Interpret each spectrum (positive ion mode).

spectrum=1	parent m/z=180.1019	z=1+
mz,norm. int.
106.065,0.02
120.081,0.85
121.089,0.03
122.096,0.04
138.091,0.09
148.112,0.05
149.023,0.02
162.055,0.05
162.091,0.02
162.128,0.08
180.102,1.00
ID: The ion is C10H14NO2+. Eluted at 132 s.
Peak assignments: 180.102 precursor; 138.091 C8H12NO+ (C2H2O lost); 122.096 C8H12N+ (C2H2O2 lost); 120.081 C8H10N+ (C2H4O2 lost)

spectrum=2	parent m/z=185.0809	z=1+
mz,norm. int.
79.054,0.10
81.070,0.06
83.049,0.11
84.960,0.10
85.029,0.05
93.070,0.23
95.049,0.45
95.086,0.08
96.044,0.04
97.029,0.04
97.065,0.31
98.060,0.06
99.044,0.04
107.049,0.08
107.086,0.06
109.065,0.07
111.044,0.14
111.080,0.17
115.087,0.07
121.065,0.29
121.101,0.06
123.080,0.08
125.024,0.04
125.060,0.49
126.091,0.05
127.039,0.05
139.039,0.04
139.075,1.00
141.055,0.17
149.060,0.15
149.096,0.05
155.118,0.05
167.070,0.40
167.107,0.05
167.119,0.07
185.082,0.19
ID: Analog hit: Hydroxyphenyllactic acid | O=C(O)C(O)Cc1ccc(O)cc1 | [M+H]+ | delta +2.0157 | +H2. 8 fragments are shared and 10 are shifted. Formula C9H12O4, [M+H]+. Treat the relationship as a lead only. Eluted at 138 s.
Peak assignments: 185.082 precursor; 167.070 C9H11O3+ (H2O lost); 149.060 C9H9O2+ (2 H2O lost); 139.075 C8H11O2+ (CH2O2 lost); 125.060 C7H9O2+ (C2H4O2 lost); 123.080 C8H11O+ (CH2O3 lost); 121.065 C8H9O+ (CH2O2 + H2O lost); 111.080 C7H11O+ (C2H2O3 lost); 109.065 C7H9O+ (C2H4O3 lost); 107.049 C7H7O+ (C2H6O3 lost); 97.065 C6H9O+ (C3H4O3 lost); 95.086 C7H11+ (C2H2O4 lost); 95.049 C6H7O+ (C3H6O3 lost); 93.070 C7H9+ (C2H4O4 lost); 85.029 C4H5O2+; 81.070 C6H9+; 79.054 C6H7+

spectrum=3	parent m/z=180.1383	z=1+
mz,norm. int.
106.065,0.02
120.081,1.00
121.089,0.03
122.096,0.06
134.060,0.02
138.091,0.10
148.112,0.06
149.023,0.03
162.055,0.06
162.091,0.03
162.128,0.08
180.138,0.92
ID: The ion is C11H18NO+. Eluted at 123 s.
Peak assignments: 180.138 precursor; 162.128 C11H16N+ (H2O lost); 148.112 C10H14N+ (CH4O lost); 138.091 C8H12NO+ (C3H6 lost); 122.096 C8H12N+ (C3H6O lost); 120.081 C8H10N+ (C3H8O lost)

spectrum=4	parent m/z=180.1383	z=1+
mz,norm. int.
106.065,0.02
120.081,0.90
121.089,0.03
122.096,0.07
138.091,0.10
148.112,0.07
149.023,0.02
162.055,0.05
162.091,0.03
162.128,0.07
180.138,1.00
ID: The ion is C11H18NO+. Eluted at 130 s.
Peak assignments: 180.138 precursor; 162.128 C11H16N+ (H2O lost); 148.112 C10H14N+ (CH4O lost); 138.091 C8H12NO+ (C3H6 lost); 122.096 C8H12N+ (C3H6O lost); 120.081 C8H10N+ (C3H8O lost)

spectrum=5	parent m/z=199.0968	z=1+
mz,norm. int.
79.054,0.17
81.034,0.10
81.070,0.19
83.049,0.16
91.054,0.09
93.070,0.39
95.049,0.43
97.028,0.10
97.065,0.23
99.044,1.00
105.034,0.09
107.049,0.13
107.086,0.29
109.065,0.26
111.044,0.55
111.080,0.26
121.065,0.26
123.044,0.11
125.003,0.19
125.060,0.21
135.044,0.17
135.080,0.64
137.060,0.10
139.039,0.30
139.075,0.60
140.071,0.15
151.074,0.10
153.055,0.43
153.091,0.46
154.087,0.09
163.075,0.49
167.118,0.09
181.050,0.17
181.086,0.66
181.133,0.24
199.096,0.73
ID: The ion is C10H15O4+. Eluted at 122 s.
Peak assignments: 199.096 precursor; 181.086 C10H13O3+ (H2O lost); 163.075 C10H11O2+ (2 H2O lost); 153.091 C9H13O2+ (CH2O2 lost); 153.055 C8H9O3+ (C2H6O lost); 139.075 C8H11O2+ (C2H4O2 lost); 139.039 C7H7O3+ (C3H8O lost); 137.060 C8H9O2+ (C2H6O2 lost); 135.080 C9H11O+ (CH2O2 + H2O lost); 135.044 C8H7O2+ (C2H8O2 lost); 125.060 C7H9O2+ (C3H6O2 lost); 123.044 C7H7O2+ (C3H8O2 lost); 121.065 C8H9O+ (C2H6O3 lost); 111.080 C7H11O+ (C3H4O3 lost); 111.044 C6H7O2+ (C4H8O2 lost); 109.065 C7H9O+ (C3H6O3 lost); 107.086 C8H11+ (C2H4O4 lost); 107.049 C7H7O+ (C3H8O3 lost); 105.034 C7H5O+ (C3H10O3 lost); 99.044 C5H7O2+; 97.065 C6H9O+; 97.028 C5H5O2+; 95.049 C6H7O+; 93.070 C7H9+; 91.054 C7H7+; 83.049 C5H7O+; 81.070 C6H9+; 81.034 C5H5O+; 79.054 C6H7+

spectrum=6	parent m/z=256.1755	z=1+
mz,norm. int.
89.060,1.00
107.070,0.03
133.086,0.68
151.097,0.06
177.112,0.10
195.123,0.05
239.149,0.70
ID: C10H22O6, seen as [M+NH4]+; assigned to pentaethylene glycol, OCCOCCOCCOCCOCCO. Likely class: Organooxygen compounds. Eluted at 131 s.
Peak assignments: 239.149 C10H23O6+ (NH3 lost); 195.123 C8H19O5+ (piece *OCCOCCOCCOCCO); 177.112 C8H17O4+ (piece *CCOCCOCCOCCO); 151.097 C6H15O4+ (piece *OCCOCCOCCO); 133.086 C6H13O3+ (piece *CCOCCOCCO); 89.060 C4H9O2+ (piece *CCOCCO)
Chance of each structure for C10H22O6 [M+NH4]+: pentaethylene glycol, OCCOCCOCCOCCOCCO: 91%; other: 9%

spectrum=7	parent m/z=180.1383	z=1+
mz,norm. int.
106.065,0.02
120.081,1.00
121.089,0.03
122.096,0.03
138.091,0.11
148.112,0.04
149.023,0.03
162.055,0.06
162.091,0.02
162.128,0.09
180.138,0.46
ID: The ion is C11H18NO+. Eluted at 136 s.
Peak assignments: 180.138 precursor; 162.128 C11H16N+ (H2O lost); 138.091 C8H12NO+ (C3H6 lost); 120.081 C8H10N+ (C3H8O lost)

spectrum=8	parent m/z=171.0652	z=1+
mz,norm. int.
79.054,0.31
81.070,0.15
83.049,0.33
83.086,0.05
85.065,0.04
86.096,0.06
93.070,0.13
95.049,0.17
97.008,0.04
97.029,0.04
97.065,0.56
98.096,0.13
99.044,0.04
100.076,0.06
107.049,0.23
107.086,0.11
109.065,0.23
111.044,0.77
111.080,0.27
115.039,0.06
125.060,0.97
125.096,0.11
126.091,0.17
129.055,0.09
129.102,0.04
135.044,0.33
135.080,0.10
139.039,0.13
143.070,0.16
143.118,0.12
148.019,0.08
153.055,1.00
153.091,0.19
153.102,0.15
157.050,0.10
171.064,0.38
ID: The ion is C8H11O4+. Eluted at 128 s.
Peak assignments: 171.064 precursor; 157.050 C7H9O4+ (CH2 lost); 153.055 C8H9O3+ (H2O lost); 143.070 C7H11O3+ (CO lost); 139.039 C7H7O3+ (CH4O lost); 135.044 C8H7O2+ (2 H2O lost); 129.055 C6H9O3+ (C2H2O lost); 125.060 C7H9O2+ (CH2O2 lost); 115.039 C5H7O3+ (C3H4O lost); 111.044 C6H7O2+ (C2H4O2 lost); 109.065 C7H9O+ (CH2O3 lost); 107.049 C7H7O+ (CH2O2 + H2O lost); 97.065 C6H9O+ (C2H2O3 lost); 97.029 C5H5O2+ (C3H6O2 lost); 95.049 C6H7O+ (C2H4O3 lost); 93.070 C7H9+ (CH2O4 lost); 83.086 C6H11+ (C2O4 lost); 83.049 C5H7O+ (C3H4O3 lost); 81.070 C6H9+ (C2H2O4 lost); 79.054 C6H7+ (C2H4O4 lost)

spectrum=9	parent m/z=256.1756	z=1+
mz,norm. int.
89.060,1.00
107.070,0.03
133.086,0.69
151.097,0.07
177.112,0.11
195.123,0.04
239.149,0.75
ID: C10H22O6, seen as [M+NH4]+; assigned to pentaethylene glycol, OCCOCCOCCOCCOCCO. Likely class: Organooxygen compounds. Eluted at 125 s.
Peak assignments: 239.149 C10H23O6+ (NH3 lost); 195.123 C8H19O5+ (piece *OCCOCCOCCOCCO); 177.112 C8H17O4+ (piece *CCOCCOCCOCCO); 151.097 C6H15O4+ (piece *OCCOCCOCCO); 133.086 C6H13O3+ (piece *CCOCCOCCO); 89.060 C4H9O2+ (piece *CCOCCO)
Chance of each structure for C10H22O6 [M+NH4]+: pentaethylene glycol, OCCOCCOCCOCCOCCO: 91%; other: 9%

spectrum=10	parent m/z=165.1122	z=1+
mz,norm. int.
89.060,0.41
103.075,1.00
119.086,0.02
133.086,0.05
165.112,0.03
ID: The ion is C7H17O4+. Likely class: Organooxygen compounds. Eluted at 130 s.
Peak assignments: 165.112 precursor; 133.086 C6H13O3+ (CH4O lost); 103.075 C5H11O2+ (C2H6O2 lost); 89.060 C4H9O2+ (C3H8O2 lost)

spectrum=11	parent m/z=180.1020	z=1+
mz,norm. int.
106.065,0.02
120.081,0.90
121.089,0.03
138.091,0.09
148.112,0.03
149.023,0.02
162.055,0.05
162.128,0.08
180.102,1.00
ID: The ion is C10H14NO2+. Eluted at 138 s.
Peak assignments: 180.102 precursor; 138.091 C8H12NO+ (C2H2O lost); 120.081 C8H10N+ (C2H4O2 lost)

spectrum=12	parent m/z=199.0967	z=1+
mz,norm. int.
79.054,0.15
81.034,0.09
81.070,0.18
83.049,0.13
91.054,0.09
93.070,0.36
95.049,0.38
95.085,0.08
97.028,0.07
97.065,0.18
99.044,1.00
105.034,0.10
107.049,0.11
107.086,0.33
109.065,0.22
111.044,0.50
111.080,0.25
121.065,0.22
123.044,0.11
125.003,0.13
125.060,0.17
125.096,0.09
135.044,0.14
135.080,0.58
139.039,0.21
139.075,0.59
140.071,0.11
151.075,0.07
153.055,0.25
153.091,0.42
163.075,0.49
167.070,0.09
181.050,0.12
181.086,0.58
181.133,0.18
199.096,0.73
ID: Ion C10H15O4+, likely [M+H]+ of C10H14O4; structure open. Eluted at 131 s.
Peak assignments: 199.096 precursor; 181.086 C10H13O3+ (H2O lost); 167.070 C9H11O3+ (CH4O lost); 163.075 C10H11O2+ (2 H2O lost); 153.091 C9H13O2+ (CH2O2 lost); 153.055 C8H9O3+ (C2H6O lost); 151.075 C9H11O2+ (CH4O2 lost); 139.075 C8H11O2+ (C2H4O2 lost); 139.039 C7H7O3+ (C3H8O lost); 135.080 C9H11O+ (CH2O2 + H2O lost); 135.044 C8H7O2+ (C2H8O2 lost); 125.096 C8H13O+ (C2H2O3 lost); 125.060 C7H9O2+ (C3H6O2 lost); 123.044 C7H7O2+ (C3H8O2 lost); 121.065 C8H9O+ (C2H6O3 lost); 111.080 C7H11O+ (C3H4O3 lost); 111.044 C6H7O2+ (C4H8O2 lost); 109.065 C7H9O+ (C3H6O3 lost); 107.086 C8H11+ (C2H4O4 lost); 107.049 C7H7O+ (C3H8O3 lost); 105.034 C7H5O+ (C3H10O3 lost); 99.044 C5H7O2+; 97.065 C6H9O+; 97.028 C5H5O2+; 95.085 C7H11+; 95.049 C6H7O+; 93.070 C7H9+; 91.054 C7H7+; 83.049 C5H7O+; 81.070 C6H9+; 81.034 C5H5O+; 79.054 C6H7+

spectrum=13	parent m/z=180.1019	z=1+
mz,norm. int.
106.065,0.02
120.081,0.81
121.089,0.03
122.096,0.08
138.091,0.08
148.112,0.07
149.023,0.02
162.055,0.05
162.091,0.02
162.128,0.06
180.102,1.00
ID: The ion is C10H14NO2+. Eluted at 126 s.
Peak assignments: 180.102 precursor; 138.091 C8H12NO+ (C2H2O lost); 122.096 C8H12N+ (C2H2O2 lost); 120.081 C8H10N+ (C2H4O2 lost)

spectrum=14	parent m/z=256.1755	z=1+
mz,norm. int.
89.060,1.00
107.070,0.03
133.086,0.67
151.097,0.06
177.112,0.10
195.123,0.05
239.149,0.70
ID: C10H22O6, seen as [M+NH4]+; assigned to pentaethylene glycol, OCCOCCOCCOCCOCCO. Likely class: Organooxygen compounds. Eluted at 137 s.
Peak assignments: 239.149 C10H23O6+ (NH3 lost); 195.123 C8H19O5+ (piece *OCCOCCOCCOCCO); 177.112 C8H17O4+ (piece *CCOCCOCCOCCO); 151.097 C6H15O4+ (piece *OCCOCCOCCO); 133.086 C6H13O3+ (piece *CCOCCOCCO); 89.060 C4H9O2+ (piece *CCOCCO)
Chance of each structure for C10H22O6 [M+NH4]+: pentaethylene glycol, OCCOCCOCCOCCOCCO: 91%; other: 9%

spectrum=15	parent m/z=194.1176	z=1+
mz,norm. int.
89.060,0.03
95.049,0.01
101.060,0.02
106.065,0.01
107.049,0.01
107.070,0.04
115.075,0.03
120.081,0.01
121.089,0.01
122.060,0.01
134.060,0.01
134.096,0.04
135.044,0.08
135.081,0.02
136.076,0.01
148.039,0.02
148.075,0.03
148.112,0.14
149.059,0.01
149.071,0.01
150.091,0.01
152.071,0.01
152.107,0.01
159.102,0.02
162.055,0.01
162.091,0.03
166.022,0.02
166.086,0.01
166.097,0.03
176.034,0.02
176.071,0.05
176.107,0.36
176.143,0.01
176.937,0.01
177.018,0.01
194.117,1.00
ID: The ion is C11H16NO2+. Eluted at 134 s.
Peak assignments: 194.117 precursor; 176.107 C11H14NO+ (H2O lost); 162.091 C10H12NO+ (CH4O lost); 148.112 C10H14N+ (CH2O2 lost); 148.075 C9H10NO+ (C2H6O lost); 135.081 C9H11O+ (C2H5NO lost); 135.044 C8H7O2+ (C3H9N lost); 134.096 C9H12N+ (C2H4O2 lost); 115.075 C6H11O2+ (C5H5N lost); 101.060 C5H9O2+ (C6H7N lost)

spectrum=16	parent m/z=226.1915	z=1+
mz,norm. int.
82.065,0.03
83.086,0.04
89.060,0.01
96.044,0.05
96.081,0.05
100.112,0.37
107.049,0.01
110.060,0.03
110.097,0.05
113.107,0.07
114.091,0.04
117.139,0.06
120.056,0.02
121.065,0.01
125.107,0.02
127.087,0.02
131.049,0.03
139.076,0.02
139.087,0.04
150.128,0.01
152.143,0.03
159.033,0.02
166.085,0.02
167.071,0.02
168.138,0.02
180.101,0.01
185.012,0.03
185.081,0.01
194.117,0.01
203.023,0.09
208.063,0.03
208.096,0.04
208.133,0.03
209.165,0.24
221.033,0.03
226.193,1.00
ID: Best ion formula, uncertain: C12H24N3O+. Eluted at 134 s.
Peak assignments: 226.193 precursor; 209.165 C12H21N2O+ (NH3 lost); 168.138 C10H18NO+ (C2H6N2 lost); 152.143 C10H18N+ (C2H6N2O lost); 139.087 C7H11N2O+ (C5H13N lost); 127.087 C6H11N2O+ (C6H13N lost); 125.107 C7H13N2+; 117.139 C6H17N2+; 114.091 C6H12NO+; 113.107 C6H13N2+; 110.097 C7H12N+; 110.060 C6H8NO+; 100.112 C6H14N+; 96.081 C6H10N+; 96.044 C5H6NO+; 83.086 C6H11+; 82.065 C5H8N+

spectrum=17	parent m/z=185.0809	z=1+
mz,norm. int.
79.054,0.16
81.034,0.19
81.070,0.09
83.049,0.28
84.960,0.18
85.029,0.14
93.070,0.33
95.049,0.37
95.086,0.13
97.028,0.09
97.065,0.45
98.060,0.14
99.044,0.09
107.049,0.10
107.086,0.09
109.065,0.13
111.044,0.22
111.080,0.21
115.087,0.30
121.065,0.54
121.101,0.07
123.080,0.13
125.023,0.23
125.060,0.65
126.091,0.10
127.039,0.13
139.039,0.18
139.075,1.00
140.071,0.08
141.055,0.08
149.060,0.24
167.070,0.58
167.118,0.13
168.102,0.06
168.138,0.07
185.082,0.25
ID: Ion C9H13O4+, likely [M+H]+ of C9H12O4; structure open. Eluted at 125 s.
Peak assignments: 185.082 precursor; 167.070 C9H11O3+ (H2O lost); 149.060 C9H9O2+ (2 H2O lost); 141.055 C7H9O3+ (C2H4O lost); 139.075 C8H11O2+ (CH2O2 lost); 139.039 C7H7O3+ (C2H6O lost); 127.039 C6H7O3+ (C3H6O lost); 125.060 C7H9O2+ (C2H4O2 lost); 125.023 C6H5O3+ (C3H8O lost); 123.080 C8H11O+ (CH2O3 lost); 121.065 C8H9O+ (CH2O2 + H2O lost); 111.080 C7H11O+ (C2H2O3 lost); 111.044 C6H7O2+ (C3H6O2 lost); 109.065 C7H9O+ (C2H4O3 lost); 107.086 C8H11+ (CH2O4 lost); 107.049 C7H7O+ (C2H6O3 lost); 99.044 C5H7O2+ (C4H6O2 lost); 97.065 C6H9O+ (C3H4O3 lost); 97.028 C5H5O2+ (C4H8O2 lost); 95.086 C7H11+ (C2H2O4 lost); 95.049 C6H7O+ (C3H6O3 lost); 93.070 C7H9+ (C2H4O4 lost); 85.029 C4H5O2+; 83.049 C5H7O+; 81.070 C6H9+; 81.034 C5H5O+; 79.054 C6H7+

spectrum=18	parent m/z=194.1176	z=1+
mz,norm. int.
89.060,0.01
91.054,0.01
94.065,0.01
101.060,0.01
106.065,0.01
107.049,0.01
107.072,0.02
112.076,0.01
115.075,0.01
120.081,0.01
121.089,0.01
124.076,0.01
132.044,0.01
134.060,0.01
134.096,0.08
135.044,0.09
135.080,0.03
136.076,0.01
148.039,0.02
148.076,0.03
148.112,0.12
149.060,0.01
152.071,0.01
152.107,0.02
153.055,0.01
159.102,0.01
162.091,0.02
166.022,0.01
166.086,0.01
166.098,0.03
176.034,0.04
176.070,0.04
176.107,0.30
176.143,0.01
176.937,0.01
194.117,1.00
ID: The ion is C11H16NO2+. Eluted at 128 s.
Peak assignments: 194.117 precursor; 176.107 C11H14NO+ (H2O lost); 162.091 C10H12NO+ (CH4O lost); 152.107 C9H14NO+ (C2H2O lost); 148.112 C10H14N+ (CH2O2 lost); 148.076 C9H10NO+ (C2H6O lost); 136.076 C8H10NO+ (C3H6O lost); 135.080 C9H11O+ (C2H5NO lost); 135.044 C8H7O2+ (C3H9N lost); 134.096 C9H12N+ (C2H4O2 lost); 115.075 C6H11O2+ (C5H5N lost); 107.049 C7H7O+ (C4H9NO lost); 101.060 C5H9O2+ (C6H7N lost)

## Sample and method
Source given for the study: environmental samples
Mass spectrometer: Q Exactive
Material: aerosol filter extract
Data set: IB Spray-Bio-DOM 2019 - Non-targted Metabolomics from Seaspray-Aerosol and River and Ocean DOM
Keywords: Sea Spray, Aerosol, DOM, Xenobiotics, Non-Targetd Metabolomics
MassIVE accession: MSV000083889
